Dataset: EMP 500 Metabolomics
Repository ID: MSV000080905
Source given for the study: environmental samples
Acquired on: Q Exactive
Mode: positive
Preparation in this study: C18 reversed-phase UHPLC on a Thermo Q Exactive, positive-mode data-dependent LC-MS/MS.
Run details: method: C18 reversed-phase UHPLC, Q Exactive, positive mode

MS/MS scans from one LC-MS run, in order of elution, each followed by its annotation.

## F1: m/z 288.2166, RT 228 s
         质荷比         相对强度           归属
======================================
      57.070          100      C4H9+
      58.074            2
      81.070            4      C6H9+
      95.049            3
     113.060           36 C6H9O2+ (loss of C9H21NO2)
     123.117           25 C9H15+ (loss of C6H15NO4)
     141.055           11 C7H9O3+ (loss of C8H21NO)
     141.127           10 C9H17O+ (loss of C6H13NO3)
     151.112            8 C10H15O+ (loss of C5H15NO3)
     169.122           18 C10H17O2+ (loss of C5H13NO2)
     179.107            5
     197.117           31
     198.121            2
     253.180            7 C15H25O3+ (loss of H2O + NH3)
-> C15H30NO4+; most likely C15H26O4 as [M+NH4]+. No structure assigned.

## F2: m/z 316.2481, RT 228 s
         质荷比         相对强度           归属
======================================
      57.070          100      C4H9+
      59.061           27
      67.055           33      C5H7+
      69.070           62      C5H9+
      71.086           45     C5H11+
      81.070           73      C6H9+
      83.086           59     C6H11+
      95.086           75     C7H11+
      97.101           54     C7H13+
     109.101           48     C8H13+
     121.101           27 C9H13+ (loss of C8H21NO4)
     123.117           40 C9H15+ (loss of C8H19NO4)
     245.226           41
     263.236           30
-> Best ion formula, uncertain: C17H34NO4+.

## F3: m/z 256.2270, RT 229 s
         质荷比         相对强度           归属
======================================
      57.070           34 C4H9+ (loss of C11H21NO2)
      67.055           37 C5H7+ (loss of C10H23NO2)
      69.070           67 C5H9+ (loss of C10H21NO2)
      81.070           67 C6H9+ (loss of C9H21NO2)
      83.086           48 C6H11+ (loss of C9H19NO2)
      95.086          100 C7H11+ (loss of C8H19NO2)
      97.101           62 C7H13+ (loss of C8H17NO2)
     109.101           47 C8H13+ (loss of C7H17NO2)
     111.117           25 C8H15+ (loss of C7H15NO2)
     121.101           40 C9H13+ (loss of C6H17NO2)
     123.117           31 C9H15+ (loss of C6H15NO2)
     147.117           24
     203.180           44 C15H23+ (loss of 2 H2O + NH3)
     221.190           29 C15H25O+ (loss of H2O + NH3)
-> Composition C15H30NO2+; not identified further.

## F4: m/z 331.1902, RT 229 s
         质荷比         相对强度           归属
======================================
      57.070           21      C4H9+
      81.070            3      C6H9+
      95.086            4     C7H11+
     109.101            3     C8H13+
     123.117           13     C9H15+
     135.117            6 C10H15+ (loss of C10H12O4)
     137.096            3 C9H13O+ (loss of C11H14O3)
     203.143            4 C14H19O+ (loss of C6H8O3)
     209.154            8 C13H21O2+ (loss of C7H6O2)
     229.123            8 C15H17O2+ (loss of C5H10O2)
     246.087            4
     271.169            6 C18H23O2+ (loss of C2H4O2)
     313.179            9 C20H25O3+ (loss of H2O)
     331.190          100 C20H27O4+ precursor
-> Composition C20H27O4+; not identified further.

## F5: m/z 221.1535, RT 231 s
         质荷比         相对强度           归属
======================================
      57.070           26 C4H9+ (loss of C10H12O2)
     147.081            1
     165.091           88 C10H13O2+ (loss of C4H8)
     166.094            4
     177.128            2
     221.154          100 C14H21O2+ precursor
-> C14H21O2+; most likely C14H20O2 as [M+H]+. No structure assigned.
Structure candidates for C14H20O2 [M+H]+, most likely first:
2,6-Di-tert-butyl-1,4-benzoquinone, CC(C)(C)C1=CC(=O)C=C(C(C)(C)C)C1=O 16%
1-(3-tert-butyl-4-hydroxy-5-methylphenyl)propan-2-one, CC(=O)Cc1cc(C)c(O)c(C(C)(C)C)c1 7%
CC(C)(C)C1=CC(=O)C(C(C)(C)C)=CC1=O 4%
2,2,5,7,8-Pentamethyl-6-chromanol, Cc1c(C)c2c(c(C)c1O)CCC(C)(C)O2 4%
something else 69%

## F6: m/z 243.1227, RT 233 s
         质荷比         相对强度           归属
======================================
      57.034           23 C3H5O+ (loss of C9H14O4)
      57.070           52 C4H9+ (loss of C8H10O5)
     113.060           43 C6H9O2+ (loss of C6H10O3)
     123.117           17 C9H15+ (loss of C3H4O5)
     133.101           20 C10H13+ (loss of C2H6O5)
     135.117           22 C10H15+ (loss of C2H4O5)
     141.055           71 C7H9O3+ (loss of C5H10O2)
     151.112           26 C10H15O+ (loss of C2H4O4)
     161.096           17 C11H13O+ (loss of CH6O4)
     163.112           21 C11H15O+ (loss of CH4O4)
     169.122           34 C10H17O2+ (loss of C2H2O3)
     179.107           48 C11H15O2+ (loss of CH2O2 + H2O)
     197.117          100 C11H17O3+ (loss of CH2O2)
     243.123           24 C12H19O5+ precursor
-> Composition C12H19O5+; not identified further.

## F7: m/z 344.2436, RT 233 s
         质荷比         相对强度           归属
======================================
      57.070           42      C4H9+
      81.070            8      C6H9+
      95.086            6     C7H11+
     123.117           37     C9H15+
     150.091           10 C9H12NO+ (loss of C9H22O4)
     151.112            8 C10H15O+ (loss of C8H19NO4)
     165.115           28 C10H15NO+•
     166.123          100 C10H16NO+ (loss of C8H18O4)
     179.107           15 C11H15O2+ (loss of C7H19NO3)
     197.118           14 C11H17O3+ (loss of C7H17NO2)
     207.102           13
     225.112           19
     243.123           33 C12H19O5+ (loss of C6H15N)
     344.247           10 C18H34NO5+ precursor
-> Composition C18H34NO5+; not identified further.

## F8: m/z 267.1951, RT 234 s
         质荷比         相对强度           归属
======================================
      57.070          100      C4H9+
      58.074            3
      81.070            4
      95.086            3
     109.101            3
     121.101            2
     137.096           21 C9H13O+ (loss of C7H14O2)
     163.112            3
     165.128           14 C11H17O+ (loss of C5H10O2)
     167.107            3
     193.122            5 C12H17O2+ (loss of C4H10O)
     211.133            2
     221.190            5 C15H25O+ (loss of CH2O2)
     249.189            9
-> C16H27O3+; most likely C16H26O3 as [M+H]+. No structure assigned.
